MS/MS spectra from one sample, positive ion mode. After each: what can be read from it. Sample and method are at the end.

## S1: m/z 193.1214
67.0539:7[C5H7+] 81.0694:32[C6H9+] 91.0536:7[C7H7+] 93.0693:12[C7H9+] 95.0849:68[C7H11+ (loss of C5H6O2)] 105.0693:22[C8H9+ (loss of C4H8O2)] 107.0849:26[C8H11+ (loss of C4H6O2)] 109.0642:15[C7H9O+ (loss of C5H8O)] 119.0848:28[C9H11+ (loss of C3H6O2)] 121.1004:19[C9H13+ (loss of C3H4O2)] 123.0797:19[C8H11O+ (loss of C4H6O)] 133.1004:18[C10H13+ (loss of C2H4O2)] 137.1318:21[C10H17+ (loss of C2O2)] 147.1160:90[C11H15+ (loss of CH2O2)] 165.1264:100[C11H17O+ (loss of CO)] 175.1109:11[C12H15O+ (loss of H2O)] 175.1470:9 193.1212:81[C12H17O2+ precursor]
Call: The ion is C12H17O2+. Estimated probability 1.00. Retention 495 s.

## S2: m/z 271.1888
81.0694:11[C6H9+] 83.0851:8[C6H11+] 95.0850:12[C7H11+] 97.0642:9[C6H9O+] 105.0693:8[C8H9+] 111.0434:15[C6H7O2+] 111.0799:7[C7H11O+] 119.0847:9[C9H11+] 123.0797:13[C8H11O+] 133.1004:11[C10H13+] 147.1160:19[C11H15+] 161.1316:46[C12H17+] 171.1158:29[C13H15+] 179.1420:16[C12H19O+ (loss of C3H8O3)] 189.1264:68[C13H17O+ (loss of C2H10O3)] 207.1368:100[C13H19O2+ (loss of C2H8O2)] 221.1523:7[C14H21O2+ (loss of CH6O2)] 239.1627:33[C14H23O3+ (loss of CH4O)]
Call: Likely formula C15H26O4 ([M+H]+, ion C15H27O4+). Likely class: Fatty Acyls. Estimated probability 0.91. Retention 496 s.
Candidates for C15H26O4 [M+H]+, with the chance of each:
COC(=O)CCC=CCCCCCCCC(=O)OC (in silico): 0.06
dimethyl 6-methylidenedodecanedioate, C=C(CCCCCC(=O)OC)CCCCC(=O)OC: 0.05
none of these: 0.89

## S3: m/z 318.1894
81.0695:4[C6H9+] 95.0848:4[C7H11+] 121.1004:8[C9H13+] 149.0954:7[C10H13O+] 167.1057:9[C10H15O2+] 177.0901:9 187.1472:17[C14H19+] 191.1054:5[C12H15O2+] 195.1006:63 205.0852:5[C12H13O3+] 205.1576:18[C14H21O+] 209.1160:14[C12H17O3+] 223.1677:5[C14H23O2+ (loss of CH5NO4)] 237.1107:69[C13H17O4+ (loss of C2H11NO2)] 237.1834:21 241.1415:4[C13H21O4+ (loss of C2H7NO2)] 269.1369:100[C14H21O5+ (loss of CH7NO)] 287.1472:6[C14H23O6+ (loss of CH5N)]
Call: Likely formula C15H24O6 ([M+NH4]+, ion C15H28NO6+). Estimated probability 0.96. Retention 496 s.

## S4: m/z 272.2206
69.0696:6[C5H9+] 81.0695:8[C6H9+] 95.0850:12[C7H11+] 109.1006:11[C8H13+] 121.1005:8[C9H13+] 135.1161:6[C10H15+] 152.1424:6[C10H18N+] 162.1351:7 172.1193:5 190.1298:11 191.1783:8[C14H23+ (loss of CH7NO3)] 195.1369:7[C12H19O2+ (loss of C3H11NO)] 208.1402:16 208.2048:16[C14H26N+ (loss of CH2O2 + H2O)] 226.2153:6[C14H28NO+ (loss of CH2O2)] 240.1661:6 241.1419:8 254.2099:100[C15H28NO2+ (loss of H2O)]
Call: Likely formula C15H29NO3 ([M+H]+, ion C15H30NO3+). Estimated probability 0.87. Retention 496 s.

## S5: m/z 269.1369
73.0643:5[C4H9O+] 93.0694:3 95.0849:4[C7H11+] 107.0849:13[C8H11+] 109.1006:3 115.0383:4 121.1005:8[C9H13+] 135.0797:7[C9H11O+] 139.1110:6[C9H15O+] 149.0953:13[C10H13O+] 167.1057:27[C10H15O2+] 177.0900:13[C11H13O2+ (loss of C3H8O3)] 191.1057:4[C12H15O2+ (loss of C2H6O3)] 195.1006:100[C11H15O3+ (loss of C3H6O2)] 205.0848:5[C12H13O3+ (loss of C2H8O2)] 209.1158:15[C12H17O3+ (loss of C2H4O2)] 237.1107:49[C13H17O4+ (loss of CH4O)] 269.1360:15[C14H21O5+ precursor]
Call: The ion is C14H21O5+. Estimated probability 1.00. May be an in-source fragment of S3. Retention 496 s.

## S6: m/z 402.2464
95.0488:4 111.0435:2 121.0642:3 163.1108:5[C11H15O+] 201.1261:2 215.1055:2 233.1524:2 243.1376:3 261.1471:30 275.1627:10[C17H23O3+] 293.1373:3 293.1734:3 303.1285:3 303.1575:100[C18H23O4+ (loss of C2H13NO3)] 321.1684:6[C18H25O5+ (loss of C2H11NO2)] 335.1833:28[C19H27O5+ (loss of CH9NO2)] 353.1579:3 353.1962:3
Call: Likely formula C20H32O7 ([M+NH4]+, ion C20H36NO7+). Estimated probability 0.99. Retention 497 s.

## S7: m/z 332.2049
107.0850:20[C8H11+] 125.0954:33[C8H13O+] 137.0591:26[C8H9O2+] 147.1161:23[C11H15+] 153.0904:19[C9H13O2+] 155.0696:19[C8H11O3+] 205.1213:51[C13H17O2+] 213.1111:19[C11H17O4+] 219.1366:18[C14H19O2+] 223.1316:38[C13H19O3+] 229.1418:40[C12H21O4+] 233.1158:28[C14H17O3+ (loss of C2H13NO3)] 237.1473:34[C14H21O3+ (loss of C2H9NO3)] 251.1258:24[C14H19O4+ (loss of C2H11NO2)] 255.1579:42[C14H23O4+ (loss of C2H7NO2)] 265.1423:56[C15H21O4+ (loss of CH9NO2)] 283.1527:58[C15H23O5+ (loss of CH7NO)] 301.1631:100[C15H25O6+ (loss of CH5N)]
Call: Likely formula C16H26O6 ([M+NH4]+, ion C16H30NO6+). Estimated probability 0.94. Retention 497 s.

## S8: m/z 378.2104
85.0644:19[C5H9O+] 95.0484:11[C6H7O+] 109.0643:9[C7H9O+] 111.0434:11[C6H7O2+] 111.0797:10[C7H11O+] 115.0744:11[C6H11O2+] 123.0434:35[C7H7O2+] 127.0747:60[C7H11O2+] 137.0590:39[C8H9O2+] 143.0695:20[C7H11O3+] 155.0694:46[C8H11O3+] 165.0901:11[C10H13O2+] 169.0851:14[C9H13O3+] 173.0803:33[C8H13O4+] 187.0955:100[C9H15O4+] 201.1108:25[C10H17O4+] 361.1598:12 361.2023:11
Call: Likely formula C17H28O8 ([M+NH4]+, ion C17H32NO8+). Estimated probability 0.95. Retention 497 s.

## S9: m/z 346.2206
91.0538:27[C7H7+] 95.0486:20[C6H7O+] 113.0592:17[C6H9O2+] 115.0746:18[C6H11O2+] 121.1007:16[C9H13+] 127.0748:45[C7H11O2+] 129.0902:19[C7H13O2+] 137.0953:16[C9H13O+] 155.0695:32[C8H11O3+] 165.0898:18[C10H13O2+] 205.1217:20 219.1366:40[C14H19O2+] 237.1469:37[C14H21O3+] 247.1317:45[C15H19O3+ (loss of C2H13NO3)] 265.1419:56[C15H21O4+ (loss of C2H11NO2)] 279.1578:100[C16H23O4+ (loss of CH9NO2)] 297.1685:30[C16H25O5+ (loss of CH7NO)] 314.0811:26
Call: Likely formula C17H28O6 ([M+NH4]+, ion C17H32NO6+). Estimated probability 0.99. Retention 497 s.

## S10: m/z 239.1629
57.0335:12[C3H5O+] 81.0694:9[C6H9+] 85.0642:8[C5H9O+] 95.0850:8[C7H11+] 109.1006:13[C8H13+] 119.0848:7[C9H11+] 125.0590:7[C7H9O2+] 137.0954:8[C9H13O+] 147.1160:7[C11H15+ (loss of C3H8O3)] 161.1315:8[C12H17+ (loss of C2H6O3)] 165.0901:36[C10H13O2+ (loss of C4H10O)] 165.1264:7[C11H17O+ (loss of C3H6O2)] 179.1420:9[C12H19O+ (loss of C2H4O2)] 197.1524:11[C12H21O2+ (loss of C2H2O)] 207.1368:12[C13H19O2+ (loss of CH4O)] 211.1678:8[C13H23O2+ (loss of CO)] 221.1521:10[C14H21O2+ (loss of H2O)] 239.1626:100[C14H23O3+ precursor]
Call: The ion is C14H23O3+. Estimated probability 1.00. Retention 498 s.

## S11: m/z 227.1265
81.0694:13[C6H9+] 83.0486:25[C5H7O+] 93.0694:18[C7H9+] 95.0849:15[C7H11+] 107.0849:25[C8H11+] 109.1006:15[C8H13+] 111.0434:63[C6H7O2+] 111.0798:19[C7H11O+] 121.1004:17[C9H13+] 135.0797:17[C9H11O+ (loss of C3H8O3)] 135.1160:35[C10H15+ (loss of C2H4O4)] 153.1265:100[C10H17O+ (loss of C2H2O3)] 163.1107:44[C11H15O+ (loss of CH2O2 + H2O)] 167.1058:16[C10H15O2+ (loss of C2H4O2)] 181.1212:61[C11H17O2+ (loss of CH2O2)] 191.1056:26[C12H15O2+ (loss of 2 H2O)] 209.1153:16[C12H17O3+ (loss of H2O)] 227.1262:40[C12H19O4+ precursor]
Call: The ion is C12H19O4+. Estimated probability 1.00. Retention 498 s.

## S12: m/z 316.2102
55.0542:17[C4H7+] 81.0695:24[C6H9+] 83.0486:21[C5H7O+] 90.0544:25 95.0849:20[C7H11+] 107.0850:16[C8H11+] 111.0435:24[C6H7O2+] 121.1004:32[C9H13+] 135.1161:17[C10H15+] 139.1109:55[C9H15O+] 143.0695:19[C7H11O3+] 221.1520:31[C14H21O2+ (loss of C2H9NO3)] 239.1057:29 249.1471:41[C15H21O3+ (loss of CH9NO2)] 267.1577:44[C15H23O4+ (loss of CH7NO)] 281.1735:23[C16H25O4+ (loss of H2O + NH3)] 285.1682:100[C15H25O5+ (loss of CH5N)] 298.1833:17
Call: The ion is C16H30NO5+. Estimated probability 1.00. Retention 499 s.

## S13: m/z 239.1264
57.0335:12[C3H5O+] 81.0694:9[C6H9+] 95.0849:8[C7H11+] 109.0642:8[C7H9O+] 109.1006:9[C8H13+] 119.0849:7[C9H11+] 137.0953:8[C9H13O+] 147.1160:6[C11H15+ (loss of C2H4O4)] 161.1315:10[C12H17+ (loss of CH2O4)] 165.0901:100[C10H13O2+ (loss of C3H6O2)] 179.1059:6[C11H15O2+ (loss of C2H4O2)] 179.1420:8 197.1524:10 207.1005:8[C12H15O3+ (loss of CH4O)] 207.1366:12 211.1679:7 221.1522:7 239.1257:18[C13H19O4+ precursor]
Call: Likely formula C13H18O4 ([M+H]+, ion C13H19O4+). Estimated probability 0.82. Retention 499 s.

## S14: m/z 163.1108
67.0540:10[C5H7+ (loss of C6H8O)] 69.0696:7[C5H9+ (loss of C6H6O)] 79.0538:13[C6H7+ (loss of C5H8O)] 81.0694:13[C6H9+ (loss of C5H6O)] 91.0537:10[C7H7+ (loss of C4H8O)] 93.0694:26[C7H9+ (loss of C4H6O)] 95.0486:6[C6H7O+ (loss of C5H8)] 105.0694:5[C8H9+ (loss of C3H6O)] 107.0485:5[C7H7O+ (loss of C4H8)] 107.0849:17[C8H11+ (loss of C3H4O)] 117.0692:7[C9H9+ (loss of C2H6O)] 119.0848:13[C9H11+ (loss of C2H4O)] 121.0641:7[C8H9O+ (loss of C3H6)] 121.1005:17[C9H13+ (loss of C2H2O)] 135.0798:9[C9H11O+ (loss of C2H4)] 135.1161:22[C10H15+ (loss of CO)] 145.1004:20[C11H13+ (loss of H2O)] 163.1107:100[C11H15O+ precursor]
Call: The ion is C11H15O+. Estimated probability 1.00. Retention 499 s.

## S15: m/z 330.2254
99.0435:25[C5H7O2+] 121.0639:10[C8H9O+] 137.0588:10[C8H9O2+] 137.0955:16[C9H13O+] 186.1030:13 201.1280:23 216.1370:19[C14H18NO+] 217.1574:14[C15H21O+] 221.1157:9 235.1679:41[C15H23O2+ (loss of C2H9NO3)] 244.1319:16 245.1522:23[C16H21O2+ (loss of CH11NO3)] 249.1833:9[C16H25O2+ (loss of CH7NO3)] 263.1628:100[C16H23O3+ (loss of CH9NO2)] 277.1782:12[C17H25O3+ (loss of 2 H2O + NH3)] 281.1730:70[C16H25O4+ (loss of CH7NO)] 295.1886:12[C17H27O4+ (loss of H2O + NH3)] 313.1994:10[C17H29O5+ (loss of NH3)]
Call: Likely formula C17H28O5 ([M+NH4]+, ion C17H32NO5+). Estimated probability 0.98. Retention 500 s.

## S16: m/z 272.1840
95.0850:9[C7H11+] 111.0435:9[C6H7O2+] 111.0798:18[C7H11O+] 139.0746:81[C8H11O2+] 177.1266:9[C12H17O+ (loss of C2H9NO3)] 181.0851:12 181.1211:12[C11H17O2+ (loss of C3H9NO2)] 195.1369:100[C12H19O2+ (loss of C2H7NO2)] 205.1211:12[C13H17O2+ (loss of CH9NO2)] 223.1315:59[C13H19O3+ (loss of CH7NO)] 227.1263:14[C12H19O4+ (loss of C2H7N)] 236.1715:11 237.1837:12 240.1659:17 241.1420:28[C13H21O4+ (loss of CH5N)] 254.2099:13 255.1576:22[C14H23O4+ (loss of NH3)] 255.1936:10
Call: Likely formula C14H22O4 ([M+NH4]+, ion C14H26NO4+). Estimated probability 0.98. Retention 500 s.

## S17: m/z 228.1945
55.0543:15[C4H7+] 67.0540:30[C5H7+] 69.0696:22[C5H9+] 81.0694:45[C6H9+] 83.0850:45[C6H11+] 93.0694:14[C7H9+] 95.0850:100[C7H11+] 97.1006:33[C7H13+] 109.1006:67[C8H13+] 119.0848:19[C9H11+] 133.1004:20[C10H13+ (loss of C3H13NO2)] 147.1161:14[C11H15+ (loss of C2H11NO2)] 151.1474:15[C11H19+ (loss of C2H7NO2)] 154.1298:24 175.1472:69[C13H19+ (loss of 2 H2O + NH3)] 182.1249:18 193.1575:34[C13H21O+ (loss of H2O + NH3)] 228.1949:15[C13H26NO2+ precursor]
Call: The ion is C13H26NO2+. Likely class: Fatty Acyls. Estimated probability 1.00. Retention 500 s.

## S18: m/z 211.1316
57.0699:58[C4H9+] 81.0331:100[C5H5O+] 81.0695:13[C6H9+] 95.0486:11[C6H7O+] 95.0850:13[C7H11+] 107.0849:8[C8H11+] 109.1006:13[C8H13+] 119.0849:8[C9H11+ (loss of C3H8O3)] 123.0433:43[C7H7O2+ (loss of C5H12O)] 123.0797:8[C8H11O+ (loss of C4H8O2)] 123.1161:7[C9H15+ (loss of C3H4O3)] 133.1005:12[C10H13+ (loss of C2H6O3)] 137.0954:14[C9H13O+ (loss of C3H6O2)] 141.0539:17[C7H9O3+ (loss of C5H10)] 147.1161:7[C11H15+ (loss of CH2O2 + H2O)] 151.1110:12[C10H15O+ (loss of C2H4O2)] 155.0694:62[C8H11O3+ (loss of C4H8)] 179.1056:9[C11H15O2+ (loss of CH4O)]
Call: The ion is C12H19O3+. Estimated probability 1.00. Retention 500 s.

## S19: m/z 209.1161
55.0179:20[C3H3O+] 67.0540:25[C5H7+] 81.0694:21[C6H9+] 83.0487:67[C5H7O+] 93.0694:30[C7H9+] 95.0849:16[C7H11+] 97.0643:19[C6H9O+] 107.0849:23[C8H11+] 111.0434:100[C6H7O2+ (loss of C6H10O)] 111.0798:33[C7H11O+ (loss of C5H6O2)] 121.1005:19[C9H13+ (loss of C3H4O3)] 135.1161:43[C10H15+ (loss of C2H2O3)] 145.1004:20[C11H13+ (loss of CH2O2 + H2O)] 153.1265:79[C10H17O+ (loss of C2O2)] 163.1108:41[C11H15O+ (loss of CH2O2)] 181.1213:29[C11H17O2+ (loss of CO)] 191.1055:28[C12H15O2+ (loss of H2O)] 209.1161:33[C12H17O3+ precursor]
Call: The ion is C12H17O3+. Estimated probability 1.00. Retention 501 s.

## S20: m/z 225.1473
95.0850:4[C7H11+] 99.0435:5[C5H7O2+] 105.0693:4 109.1006:6[C8H13+] 119.0848:4[C9H11+] 121.1005:4[C9H13+] 123.0798:4 123.1160:4 133.1004:13[C10H13+ (loss of C3H8O3)] 137.0953:6[C9H13O+ (loss of C4H8O2)] 147.1160:16[C11H15+ (loss of C2H6O3)] 151.1109:100[C10H15O+ (loss of C3H6O2)] 165.0901:16[C10H13O2+ (loss of C3H8O)] 165.1265:17[C11H17O+ (loss of C2H4O2)] 175.1108:10[C12H15O+ (loss of CH6O2)] 193.1213:26[C12H17O2+ (loss of CH4O)] 207.1368:5[C13H19O2+ (loss of H2O)] 225.1473:10[C13H21O3+ precursor]
Call: The ion is C13H21O3+. Estimated probability 1.00. Retention 501 s.

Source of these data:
Listed for the study as a whole: environmental samples, Synechococcus
Instrument: Q Exactive Plus
Preparation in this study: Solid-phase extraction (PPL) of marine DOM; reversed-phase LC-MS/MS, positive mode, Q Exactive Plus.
Method: positive mode MS2, Q Exactive Plus
Material: marine dissolved organic matter
Title: DOM Inter-Laboratory-LCMS-2021-Lab030
Repository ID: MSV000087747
